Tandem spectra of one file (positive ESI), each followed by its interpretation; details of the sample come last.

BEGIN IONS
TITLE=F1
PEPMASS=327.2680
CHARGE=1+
95.086 8 C7H11+
107.086 17 C8H11+
119.086 8 C9H11+
121.101 10 C9H13+
145.101 10 C11H13+
147.117 16 C11H15+
149.133 12 C11H17+
159.117 10 C12H15+
161.132 16 C12H17+
201.164 16 C15H21+
213.164 9 C16H21+
215.179 100 C16H23+
309.257 31 C23H33+ (loss of H2O)
327.268 73 precursor
END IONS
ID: Ion formula C23H35O+; adduct and structure open. Observed at 307 s.

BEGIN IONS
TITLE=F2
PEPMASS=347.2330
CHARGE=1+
130.065 5 C9H8N+
136.063 3 C7H8N2O+•
149.071 12 C8H9N2O+
159.068 2 C10H9NO+•
175.087 7 C10H11N2O+
192.065 9 C10H10NO3+
218.081 14 C12H12NO3+
221.092 13 C11H13N2O3+
270.185 4 C18H24NO+ (loss of C2H7NO2)
287.212 7 C18H27N2O+ (loss of C2H4O2)
329.175 6
329.218 3
330.207 8 C20H28NO3+ (loss of NH3)
347.233 100 precursor
END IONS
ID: Ion C20H31N2O3+, likely [M+H]+ of C20H30N2O3; structure open. Observed at 300 s.

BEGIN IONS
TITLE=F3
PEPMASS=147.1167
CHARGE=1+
67.055 8 C5H7+ (loss of C6H8)
69.071 6 C5H9+ (loss of C6H6)
79.055 7 C6H7+ (loss of C5H8)
81.071 8 C6H9+ (loss of C5H6)
91.055 28 C7H7+ (loss of C4H8)
93.070 5 C7H9+ (loss of C4H6)
105.070 51 C8H9+ (loss of C3H6)
106.074 3
119.086 43 C9H11+ (loss of C2H4)
123.965 2
124.015 14
142.026 2
145.102 3
147.117 100 precursor
END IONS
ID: Ion formula C11H15+; adduct and structure open. Observed at 305 s.

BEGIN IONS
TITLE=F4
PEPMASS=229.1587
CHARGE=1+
81.071 29 C6H9+
95.086 38 C7H11+
105.070 29 C8H9+
107.086 24 C8H11+
119.086 79 C9H11+
121.101 30 C9H13+
133.101 45 C10H13+ (loss of C6H8O)
135.117 33 C10H15+ (loss of C6H6O)
147.117 39 C11H15+ (loss of C5H6O)
159.117 98 C12H15+ (loss of C4H6O)
173.133 36 C13H17+ (loss of C3H4O)
187.148 25 C14H19+ (loss of C2H2O)
211.148 30 C16H19+ (loss of H2O)
229.160 100 precursor
END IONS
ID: Ion formula C16H21O+; adduct and structure open. Observed at 305 s.

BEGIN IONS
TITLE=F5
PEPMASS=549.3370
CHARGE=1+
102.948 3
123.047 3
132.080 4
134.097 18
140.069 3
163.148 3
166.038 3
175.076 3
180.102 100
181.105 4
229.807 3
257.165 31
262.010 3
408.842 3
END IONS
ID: Not annotated. Observed at 305 s.

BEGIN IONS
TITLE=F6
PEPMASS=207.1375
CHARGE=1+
55.055 5 C4H7+
93.070 11 C7H9+
99.045 5 C5H7O2+
105.070 16 C8H9+
107.086 11 C8H11+
119.086 20 C9H11+ (loss of C4H8O2)
133.101 9 C10H13+ (loss of C3H6O2)
145.101 9 C11H13+ (loss of C2H6O2)
147.117 100 C11H15+ (loss of C2H4O2)
148.120 7
161.133 11 C12H17+ (loss of CH2O2)
171.117 7 C13H15+ (loss of 2 H2O)
189.127 16 C13H17O+ (loss of H2O)
207.138 17 precursor
END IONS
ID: Ion formula C13H19O2+; adduct and structure open. Observed at 306 s.

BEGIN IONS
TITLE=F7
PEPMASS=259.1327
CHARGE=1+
60.045 24
95.086 16 C7H11+
151.076 15 C9H11O2+
165.091 48 C10H13O2+ (loss of C6H6O)
189.091 34 C12H13O2+ (loss of C4H6O)
203.106 17 C13H15O2+ (loss of C3H4O)
213.128 18 C15H17O+ (loss of CH2O2)
215.106 32 C14H15O2+ (loss of C2H4O)
217.122 32 C14H17O2+ (loss of C2H2O)
225.132 37
231.138 64 C15H19O2+ (loss of CO)
241.122 45 C16H17O2+ (loss of H2O)
242.248 28
259.133 100 precursor
END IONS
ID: Ion formula C16H19O3+; adduct and structure open. Observed at 301 s.
Structure candidates for C16H20O4 [M+H-H2O]+, most likely first: CC(=CCC1=C(C)C(=O)C(C)=C(C)C1=O)CCC(=O)O (22%); Cc1c(C)c(O)c(C=CC2(C)CCC(=O)O2)c(C)c1O (14%); other (64%)

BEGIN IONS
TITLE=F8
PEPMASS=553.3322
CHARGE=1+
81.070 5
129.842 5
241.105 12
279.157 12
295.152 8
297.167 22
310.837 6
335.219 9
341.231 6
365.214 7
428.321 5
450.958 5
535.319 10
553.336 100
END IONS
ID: No confident match or formula. Observed at 306 s.

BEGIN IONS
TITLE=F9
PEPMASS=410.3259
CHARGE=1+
81.071 29 C6H9+
95.086 18 C7H11+
107.086 19 C8H11+
109.101 21 C8H13+
121.102 18 C9H13+
133.101 12 C10H13+
135.117 27 C10H15+
147.117 31 C11H15+
149.133 22 C11H17+
159.117 14 C12H15+
161.133 29 C12H17+
175.148 14 C13H19+
339.268 16 C24H35O+ (loss of H9NO3)
357.279 100 C24H37O2+ (loss of 2 H2O + NH3)
END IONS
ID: Formula C24H40O4, ion [M+NH4]+. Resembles ChenoDeoxyCholic acid (CC(CCC(=O)O)C1CCC2C3C(O)CC4CC(O)CCC4(C)C3CCC12C) but not peak for peak; possibly an isomer. The spectrum does not separate it from Deoxycholic acid (CC(CCC(=O)O)C1CCC2C3CCC4CC(O)CCC4(C)C3CC(O)C12C). Observed at 307 s.

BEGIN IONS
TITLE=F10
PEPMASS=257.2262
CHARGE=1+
81.070 14 C6H9+
95.086 25 C7H11+
107.086 9 C8H11+
109.102 17 C8H13+
121.101 14 C9H13+
133.101 8 C10H13+
135.117 17 C10H15+
147.117 27 C11H15+
149.133 16 C11H17+
161.133 26 C12H17+ (loss of C7H12)
175.148 22 C13H19+ (loss of C6H10)
201.164 10 C15H21+ (loss of C4H8)
239.179 10
257.226 100 precursor
END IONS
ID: Ion formula C19H29+; adduct and structure open. Observed at 307 s.
Structure candidates, most likely first: Androstane-3,17-diol, CC12CCC3C(CCC4CC(O)CCC43C)C1CCC2O as [M+H-2H2O]+ (17%); CC12CCCC1C1CC=C3CC(O)CCC3(C)C1CC2 as [M+H-H2O]+ (9%); CC12CCCC=C1CCC1C2CCC2(C)C(O)CCC12 as [M+H-H2O]+ (9%); other (65%)

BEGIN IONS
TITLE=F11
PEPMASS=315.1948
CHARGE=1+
95.086 13 C7H11+
107.086 9 C8H11+
119.086 10 C9H11+
147.081 13 C10H11O+
149.096 9 C10H13O+
187.112 13 C13H15O+
195.117 10 C15H15+
213.128 14 C15H17O+
227.143 15 C16H19O+ (loss of C4H8O2)
251.179 15 C19H23+ (loss of CH2O2 + H2O)
269.190 49 C19H25O+ (loss of CH2O2)
297.186 9 C20H25O2+ (loss of H2O)
297.222 9
315.195 100 precursor
END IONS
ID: Level 3: related to the [M+H-H2O]+ ion of 7-hydroxy-1,4a-dimethyl-9-oxo-7-propan-2-yl-2,3,4,4b,5,6,10,10a-octahydrophenanthrene-1-carboxylic acid, CC(C)C1(O)C=C2C(=O)CC3C(C)(C(=O)O)CCCC3(C)C2CC1, with -H2 (-2.0157 Da). That gives C20H27O3+. The formula is firmer than the structure. Observed at 300 s.

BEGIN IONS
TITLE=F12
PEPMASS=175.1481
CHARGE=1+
67.055 5 C5H7+
79.055 4 C6H7+ (loss of C7H12)
81.071 24 C6H9+ (loss of C7H10)
91.055 11 C7H7+ (loss of C6H12)
93.070 27 C7H9+ (loss of C6H10)
95.086 14 C7H11+ (loss of C6H8)
105.070 19 C8H9+ (loss of C5H10)
107.086 11 C8H11+ (loss of C5H8)
119.086 40 C9H11+ (loss of C4H8)
131.086 4 C10H11+ (loss of C3H8)
133.101 31 C10H13+ (loss of C3H6)
147.117 23 C11H15+ (loss of C2H4)
157.102 5
175.148 100 precursor
END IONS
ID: Ion formula C13H19+; adduct and structure open. Observed at 300 s.

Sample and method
Species: Rattus norvegicus
Instrument: Q Exactive
Latitude and longitude as deposited: 42.06 N, 87.67 W
Strain: Sprague Dawley
Treatment: control diet
Material: feces
Method: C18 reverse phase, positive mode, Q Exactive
Extract: methanol-water methanol-water (1:1)
Time: time point 2
Data set: ONR Primary - Stool and Plasma
